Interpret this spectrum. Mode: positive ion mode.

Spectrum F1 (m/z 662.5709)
above 50% of base peak: [309.279 [C20H37O2+]]
20-50%: [339.289 [C21H39O3+], 363.289 [C23H39O3+]]
5-20%: [289.253 [C20H33O+], 307.264 [C20H35O2+], 311.295 [C20H39O2+], 627.538]
below 5%: [336.327 [C22H42NO+]]
What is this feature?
[M+NH4]+ of DG 18:1_20:3, C41H72O5 (rule-based lipid annotation). Chain lengths come from the fragments; sn-positions and double-bond positions are open. Observed at 60.5 min.

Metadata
Sample origin: Homo sapiens
MS platform: LTQ Orbitrap Velos
Material: primary lung fibroblasts
Treatment: mock infection (no virus)
Time: 12 h
Method: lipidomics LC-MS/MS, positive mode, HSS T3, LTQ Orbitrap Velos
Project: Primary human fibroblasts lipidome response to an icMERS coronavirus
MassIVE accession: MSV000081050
